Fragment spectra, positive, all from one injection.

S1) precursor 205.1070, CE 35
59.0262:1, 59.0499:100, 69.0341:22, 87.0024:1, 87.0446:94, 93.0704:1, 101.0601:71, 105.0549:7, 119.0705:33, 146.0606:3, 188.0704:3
Likely formula C9H16O5 ([M+H]+, ion C9H17O5+).
Chance of each structure for C9H16O5 [M+H]+: [(2R)-4-methoxy-4-oxobutan-2-yl] (3R)-3-hydroxybutanoate, COC(=O)CC(C)OC(=O)CC(C)O (in silico) 11%; other 89%
Peaks: 59.0499: C3H7O+; 69.0341: C4H5O+; 87.0446: C4H7O2+; 101.0601: C5H9O2+; 105.0549: C4H9O3+; 119.0705: C5H11O3+ loss of C4H6O2

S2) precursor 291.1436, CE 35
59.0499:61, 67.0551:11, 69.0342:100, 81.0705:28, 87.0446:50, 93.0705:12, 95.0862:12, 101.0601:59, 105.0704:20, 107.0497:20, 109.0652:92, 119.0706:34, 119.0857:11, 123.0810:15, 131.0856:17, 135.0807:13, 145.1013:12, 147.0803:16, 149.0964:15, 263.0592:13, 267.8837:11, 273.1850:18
The ion is C13H23O7+.
Peaks: 59.0499: C3H7O+; 67.0551: C5H7+; 69.0342: C4H5O+; 81.0705: C6H9+; 87.0446: C4H7O2+; 93.0705: C7H9+; 95.0862: C7H11+; 101.0601: C5H9O2+; 105.0704: C8H9+; 107.0497: C7H7O+; 109.0652: C7H9O+; 119.0706: C5H11O3+; 119.0857: C9H11+; 123.0810: C8H11O+; 131.0856: C10H11+; 135.0807: C9H11O+; 145.1013: C11H13+; 147.0803: C10H11O+; 149.0964: C10H13O+

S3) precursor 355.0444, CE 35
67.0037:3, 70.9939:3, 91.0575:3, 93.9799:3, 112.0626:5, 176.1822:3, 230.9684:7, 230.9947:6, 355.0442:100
No annotation.

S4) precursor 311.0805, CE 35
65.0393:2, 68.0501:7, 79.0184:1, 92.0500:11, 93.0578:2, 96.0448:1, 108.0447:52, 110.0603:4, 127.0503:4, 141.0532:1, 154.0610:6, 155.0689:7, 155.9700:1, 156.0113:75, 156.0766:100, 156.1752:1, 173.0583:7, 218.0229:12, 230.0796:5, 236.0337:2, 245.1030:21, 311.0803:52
Neutral formula C12H14N4O4S ([M+H]+); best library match Sulfadimethoxine, SMILES COc1cc(NS(=O)(=O)c2ccc(N)cc2)nc(OC)n1. Class: Benzenoids / Benzene and substituted derivatives. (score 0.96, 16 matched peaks).
Peaks: 65.0393: C5H5+; 68.0501: C4H6N+; 92.0500: C6H6N+; 108.0447: C6H6NO+; 110.0603: C6H8NO+; 127.0503: C5H7N2O2+; 154.0610: C6H8N3O2+; 156.0113: C6H6NO2S+; 156.0766: C6H10N3O2+; 218.0229: C6H8N3O4S+ loss of C6H7N; 245.1030: C12H13N4O2+ loss of H2O2S; 311.0803: C12H15N4O4S+ precursor

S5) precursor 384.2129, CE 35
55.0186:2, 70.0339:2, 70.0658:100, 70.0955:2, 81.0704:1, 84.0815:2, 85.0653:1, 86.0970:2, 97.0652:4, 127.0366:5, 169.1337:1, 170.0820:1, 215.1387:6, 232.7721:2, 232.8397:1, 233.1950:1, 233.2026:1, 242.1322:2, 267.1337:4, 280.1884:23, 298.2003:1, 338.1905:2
Likely formula C18H29N3O6 ([M+H]+, ion C18H30N3O6+).
Peaks: 70.0658: C4H8N+; 215.1387: C10H19N2O3+; 267.1337: C13H19N2O4+

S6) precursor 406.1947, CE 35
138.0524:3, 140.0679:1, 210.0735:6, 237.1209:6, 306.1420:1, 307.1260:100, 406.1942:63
Likely formula C18H29N3O6 ([M+Na]+, ion C18H29N3NaO6+).
Peaks: 210.0735: C8H13NNaO4+; 237.1209: C10H18N2NaO3+; 307.1260: C13H20N2NaO5+ loss of C5H9NO; 406.1942: C18H29N3NaO6+ precursor

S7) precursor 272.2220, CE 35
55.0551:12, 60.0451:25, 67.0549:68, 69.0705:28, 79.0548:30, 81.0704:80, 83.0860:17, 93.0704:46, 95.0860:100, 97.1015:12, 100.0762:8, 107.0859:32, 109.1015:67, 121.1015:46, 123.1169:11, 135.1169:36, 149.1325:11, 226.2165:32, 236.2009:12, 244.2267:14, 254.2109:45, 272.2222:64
The ion is C15H30NO3+.
Peaks: 55.0551: C4H7+; 60.0451: C2H6NO+; 67.0549: C5H7+; 69.0705: C5H9+; 79.0548: C6H7+; 81.0704: C6H9+; 83.0860: C6H11+; 93.0704: C7H9+; 95.0860: C7H11+; 97.1015: C7H13+; 100.0762: C5H10NO+; 107.0859: C8H11+; 109.1015: C8H13+; 121.1015: C9H13+; 123.1169: C9H15+; 135.1169: C10H15+; 149.1325: C11H17+; 226.2165: C14H28NO+ loss of CH2O2; 236.2009: C15H26NO+ loss of 2 H2O; 244.2267: C14H30NO2+ loss of CO; 254.2109: C15H28NO2+ loss of H2O; 272.2222: C15H30NO3+ precursor

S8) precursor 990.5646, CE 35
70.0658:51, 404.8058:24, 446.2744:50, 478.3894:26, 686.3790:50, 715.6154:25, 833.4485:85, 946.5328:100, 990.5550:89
Not annotated.

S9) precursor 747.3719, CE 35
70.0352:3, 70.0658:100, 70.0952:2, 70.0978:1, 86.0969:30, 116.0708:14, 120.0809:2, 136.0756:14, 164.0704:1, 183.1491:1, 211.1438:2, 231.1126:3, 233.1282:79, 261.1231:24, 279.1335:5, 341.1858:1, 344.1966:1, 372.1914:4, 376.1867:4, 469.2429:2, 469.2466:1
The ion is C39H51N6O9+. Likely class: Polypeptides.
Peaks: 70.0658: C4H8N+; 86.0969: C5H12N+; 116.0708: C5H10NO2+; 136.0756: C8H10NO+; 233.1282: C13H17N2O2+; 261.1231: C14H17N2O3+; 279.1335: C14H19N2O4+

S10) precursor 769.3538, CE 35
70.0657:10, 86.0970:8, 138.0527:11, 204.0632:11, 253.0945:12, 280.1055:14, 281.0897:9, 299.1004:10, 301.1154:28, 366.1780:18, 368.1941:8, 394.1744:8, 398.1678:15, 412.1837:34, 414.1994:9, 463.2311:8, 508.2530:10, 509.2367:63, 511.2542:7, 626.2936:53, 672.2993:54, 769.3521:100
Likely formula C39H50N6O9 ([M+Na]+, ion C39H50N6NaO9+). Likely class: Polypeptides.
Peaks: 70.0657: C4H8N+; 86.0970: C5H12N+; 138.0527: C5H9NNaO2+; 204.0632: C9H11NNaO3+; 253.0945: C13H14N2NaO2+; 280.1055: C14H15N3NaO2+; 281.0897: C14H14N2NaO3+; 299.1004: C14H16N2NaO4+; 366.1780: C16H24N5O5+; 394.1744: C20H25N3NaO4+; 398.1678: C16H24N5O7+; 511.2542: C25H36N4NaO6+; 769.3521: C39H50N6NaO9+ precursor

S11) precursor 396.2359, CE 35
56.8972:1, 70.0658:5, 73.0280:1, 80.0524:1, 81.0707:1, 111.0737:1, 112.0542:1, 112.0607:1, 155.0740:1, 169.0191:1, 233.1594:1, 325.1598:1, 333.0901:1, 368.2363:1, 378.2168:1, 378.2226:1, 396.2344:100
Not annotated.

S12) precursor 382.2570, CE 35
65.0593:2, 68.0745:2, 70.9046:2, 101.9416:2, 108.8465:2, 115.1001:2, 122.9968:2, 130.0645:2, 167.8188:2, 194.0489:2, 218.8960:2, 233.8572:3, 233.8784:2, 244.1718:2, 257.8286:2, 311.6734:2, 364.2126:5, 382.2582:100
No annotation.

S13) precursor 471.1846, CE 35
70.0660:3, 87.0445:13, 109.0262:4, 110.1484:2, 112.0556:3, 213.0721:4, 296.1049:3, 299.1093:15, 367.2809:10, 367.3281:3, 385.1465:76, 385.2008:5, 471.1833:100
No confident match or formula.

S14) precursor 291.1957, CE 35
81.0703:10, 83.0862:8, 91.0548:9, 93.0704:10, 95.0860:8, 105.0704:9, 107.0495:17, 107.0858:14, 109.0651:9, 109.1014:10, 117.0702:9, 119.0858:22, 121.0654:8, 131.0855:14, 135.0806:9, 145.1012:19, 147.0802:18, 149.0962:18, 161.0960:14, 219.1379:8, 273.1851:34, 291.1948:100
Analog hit: FA 18:3;O2 | [M+H-H2O]+ | delta -2.0157 | -H2. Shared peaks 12, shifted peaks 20. That gives C18H27O3+. The scaffold is a hypothesis.
Peaks: 81.0703: C6H9+; 83.0862: C6H11+; 91.0548: C7H7+; 93.0704: C7H9+; 95.0860: C7H11+; 105.0704: C8H9+; 107.0495: C7H7O+; 107.0858: C8H11+; 109.0651: C7H9O+; 109.1014: C8H13+; 117.0702: C9H9+; 119.0858: C9H11+; 121.0654: C8H9O+; 131.0855: C10H11+; 135.0806: C9H11O+; 145.1012: C11H13+; 147.0802: C10H11O+; 149.0962: C10H13O+; 161.0960: C11H13O+; 273.1851: C18H25O2+ loss of H2O; 291.1948: C18H27O3+ precursor

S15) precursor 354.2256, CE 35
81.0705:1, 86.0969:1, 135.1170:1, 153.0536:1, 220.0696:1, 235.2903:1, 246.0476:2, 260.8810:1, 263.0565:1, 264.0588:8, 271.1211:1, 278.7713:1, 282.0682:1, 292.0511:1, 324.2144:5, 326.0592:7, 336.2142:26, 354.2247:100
Not annotated.

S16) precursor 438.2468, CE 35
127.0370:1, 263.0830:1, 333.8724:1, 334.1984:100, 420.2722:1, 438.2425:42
Unassigned.

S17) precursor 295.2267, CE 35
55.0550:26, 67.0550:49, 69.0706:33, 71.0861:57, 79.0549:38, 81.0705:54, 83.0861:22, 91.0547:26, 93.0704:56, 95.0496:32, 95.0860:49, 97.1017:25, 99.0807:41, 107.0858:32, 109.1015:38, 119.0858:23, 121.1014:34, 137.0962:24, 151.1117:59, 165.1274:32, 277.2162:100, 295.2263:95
The ion is C18H31O3+.
Peaks: 55.0550: C4H7+; 67.0550: C5H7+; 69.0706: C5H9+; 71.0861: C5H11+; 79.0549: C6H7+; 81.0705: C6H9+; 83.0861: C6H11+; 91.0547: C7H7+; 93.0704: C7H9+; 95.0496: C6H7O+; 95.0860: C7H11+; 97.1017: C7H13+; 99.0807: C6H11O+; 107.0858: C8H11+; 109.1015: C8H13+; 119.0858: C9H11+; 121.1014: C9H13+; 137.0962: C9H13O+; 151.1117: C10H15O+; 165.1274: C11H17O+; 277.2162: C18H29O2+ loss of H2O; 295.2263: C18H31O3+ precursor

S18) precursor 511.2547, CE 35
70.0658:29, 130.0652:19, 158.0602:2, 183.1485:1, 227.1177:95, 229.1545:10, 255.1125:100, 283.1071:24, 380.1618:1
Likely formula C27H34N4O6 ([M+H]+, ion C27H35N4O6+).
Peaks: 70.0658: C4H8N+; 130.0652: C9H8N+; 227.1177: C14H15N2O+; 229.1545: C11H21N2O3+; 255.1125: C15H15N2O2+

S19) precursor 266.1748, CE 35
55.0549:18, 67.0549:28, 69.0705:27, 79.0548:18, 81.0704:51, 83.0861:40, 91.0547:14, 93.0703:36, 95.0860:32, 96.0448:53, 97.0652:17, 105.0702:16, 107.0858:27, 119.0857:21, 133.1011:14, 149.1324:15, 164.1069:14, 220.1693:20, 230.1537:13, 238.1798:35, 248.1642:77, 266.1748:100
The ion is C15H24NO3+.
Peaks: 55.0549: C4H7+; 67.0549: C5H7+; 69.0705: C5H9+; 79.0548: C6H7+; 81.0704: C6H9+; 83.0861: C6H11+; 91.0547: C7H7+; 93.0703: C7H9+; 95.0860: C7H11+; 96.0448: C5H6NO+; 97.0652: C6H9O+; 105.0702: C8H9+; 107.0858: C8H11+; 119.0857: C9H11+; 133.1011: C10H13+; 149.1324: C11H17+; 164.1069: C10H14NO+; 220.1693: C14H22NO+ loss of CH2O2; 230.1537: C15H20NO+ loss of 2 H2O; 238.1798: C14H24NO2+ loss of CO; 248.1642: C15H22NO2+ loss of H2O; 266.1748: C15H24NO3+ precursor

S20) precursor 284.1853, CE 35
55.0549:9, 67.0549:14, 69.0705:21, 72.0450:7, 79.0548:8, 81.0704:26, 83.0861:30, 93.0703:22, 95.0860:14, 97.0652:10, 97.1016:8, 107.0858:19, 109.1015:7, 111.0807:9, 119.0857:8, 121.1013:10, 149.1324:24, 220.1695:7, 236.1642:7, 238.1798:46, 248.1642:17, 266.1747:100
The ion is C15H26NO4+.
Peaks: 55.0549: C4H7+; 67.0549: C5H7+; 69.0705: C5H9+; 72.0450: C3H6NO+; 79.0548: C6H7+; 81.0704: C6H9+; 83.0861: C6H11+; 93.0703: C7H9+; 95.0860: C7H11+; 97.0652: C6H9O+; 97.1016: C7H13+; 107.0858: C8H11+; 109.1015: C8H13+; 111.0807: C7H11O+; 119.0857: C9H11+; 121.1013: C9H13+; 149.1324: C11H17+; 220.1695: C14H22NO+ loss of CH2O2 + H2O; 236.1642: C14H22NO2+ loss of CH4O2; 238.1798: C14H24NO2+ loss of CH2O2; 248.1642: C15H22NO2+ loss of 2 H2O; 266.1747: C15H24NO3+ loss of H2O

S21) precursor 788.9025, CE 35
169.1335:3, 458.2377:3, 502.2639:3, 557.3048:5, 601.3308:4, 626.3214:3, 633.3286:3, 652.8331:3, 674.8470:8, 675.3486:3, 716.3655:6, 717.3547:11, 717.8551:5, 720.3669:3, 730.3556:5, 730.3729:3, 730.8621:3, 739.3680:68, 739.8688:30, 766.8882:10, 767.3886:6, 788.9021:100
No confident match or formula.

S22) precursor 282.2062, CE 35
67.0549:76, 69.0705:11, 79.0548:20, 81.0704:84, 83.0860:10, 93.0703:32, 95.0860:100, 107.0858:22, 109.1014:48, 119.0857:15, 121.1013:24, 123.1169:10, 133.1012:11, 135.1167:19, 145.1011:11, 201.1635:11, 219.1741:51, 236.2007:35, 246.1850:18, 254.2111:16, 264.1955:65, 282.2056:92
The ion is C16H28NO3+.
Peaks: 67.0549: C5H7+; 69.0705: C5H9+; 79.0548: C6H7+; 81.0704: C6H9+; 83.0860: C6H11+; 93.0703: C7H9+; 95.0860: C7H11+; 107.0858: C8H11+; 109.1014: C8H13+; 119.0857: C9H11+; 121.1013: C9H13+; 123.1169: C9H15+; 133.1012: C10H13+; 135.1167: C10H15+; 145.1011: C11H13+; 201.1635: C15H21+ loss of CH7NO3; 219.1741: C15H23O+ loss of CH5NO2; 236.2007: C15H26NO+ loss of CH2O2; 246.1850: C16H24NO+ loss of 2 H2O; 254.2111: C15H28NO2+ loss of CO; 264.1955: C16H26NO2+ loss of H2O; 282.2056: C16H28NO3+ precursor

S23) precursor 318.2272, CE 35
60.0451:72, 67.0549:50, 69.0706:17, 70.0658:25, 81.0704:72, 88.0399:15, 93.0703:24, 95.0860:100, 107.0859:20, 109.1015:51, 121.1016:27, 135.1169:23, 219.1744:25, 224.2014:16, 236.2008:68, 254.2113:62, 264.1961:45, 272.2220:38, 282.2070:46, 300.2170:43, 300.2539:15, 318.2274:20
Likely formula C16H31NO5 ([M+H]+, ion C16H32NO5+).
Peaks: 60.0451: C2H6NO+; 67.0549: C5H7+; 69.0706: C5H9+; 70.0658: C4H8N+; 81.0704: C6H9+; 88.0399: C3H6NO2+; 93.0703: C7H9+; 95.0860: C7H11+; 107.0859: C8H11+; 109.1015: C8H13+; 121.1016: C9H13+; 135.1169: C10H15+; 219.1744: C15H23O+ loss of CH9NO4; 224.2014: C14H26NO+ loss of C2H6O4; 236.2008: C15H26NO+ loss of CH6O4; 254.2113: C15H28NO2+ loss of CH2O2 + H2O; 264.1961: C16H26NO2+ loss of 3 H2O; 272.2220: C15H30NO3+ loss of CH2O2; 282.2070: C16H28NO3+ loss of 2 H2O; 300.2170: C16H30NO4+ loss of H2O; 318.2274: C16H32NO5+ precursor

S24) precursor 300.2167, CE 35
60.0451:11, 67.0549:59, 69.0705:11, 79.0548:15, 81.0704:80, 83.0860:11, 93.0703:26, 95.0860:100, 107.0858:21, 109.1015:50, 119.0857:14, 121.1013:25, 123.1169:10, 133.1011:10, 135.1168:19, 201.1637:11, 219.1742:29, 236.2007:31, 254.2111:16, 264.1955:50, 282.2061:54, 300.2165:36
The ion is C16H30NO4+. May be an in-source fragment of S23.
Peaks: 60.0451: C2H6NO+; 67.0549: C5H7+; 69.0705: C5H9+; 79.0548: C6H7+; 81.0704: C6H9+; 83.0860: C6H11+; 93.0703: C7H9+; 95.0860: C7H11+; 107.0858: C8H11+; 109.1015: C8H13+; 119.0857: C9H11+; 121.1013: C9H13+; 123.1169: C9H15+; 133.1011: C10H13+; 135.1168: C10H15+; 201.1637: C15H21+ loss of CH9NO4; 219.1742: C15H23O+ loss of CH7NO3; 236.2007: C15H26NO+ loss of CH2O2 + H2O; 254.2111: C15H28NO2+ loss of CH2O2; 264.1955: C16H26NO2+ loss of 2 H2O; 282.2061: C16H28NO3+ loss of H2O; 300.2165: C16H30NO4+ precursor

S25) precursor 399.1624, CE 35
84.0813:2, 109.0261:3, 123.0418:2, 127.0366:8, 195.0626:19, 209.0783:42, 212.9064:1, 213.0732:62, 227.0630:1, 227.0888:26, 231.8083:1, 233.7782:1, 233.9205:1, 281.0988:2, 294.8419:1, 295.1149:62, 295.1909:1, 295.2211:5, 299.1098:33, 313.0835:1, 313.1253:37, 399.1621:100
Likely formula C17H28O9 ([M+Na]+, ion C17H28NaO9+). Likely class: Carboxylic acids and derivatives.
Chance of each structure for C17H28O9 [M+Na]+: COC(=O)CC(C)OC(=O)CC(C)OC(=O)CC(C)OC(=O)CC(C)O (in silico) 20%; other 80%
Peaks: 109.0261: C4H6NaO2+; 127.0366: C4H8NaO3+; 195.0626: C8H12NaO4+; 209.0783: C9H14NaO4+; 213.0732: C8H14NaO5+; 227.0888: C9H16NaO5+; 295.1149: C13H20NaO6+; 299.1098: C12H20NaO7+; 313.1253: C13H22NaO7+ loss of C4H6O2; 399.1621: C17H28NaO9+ precursor
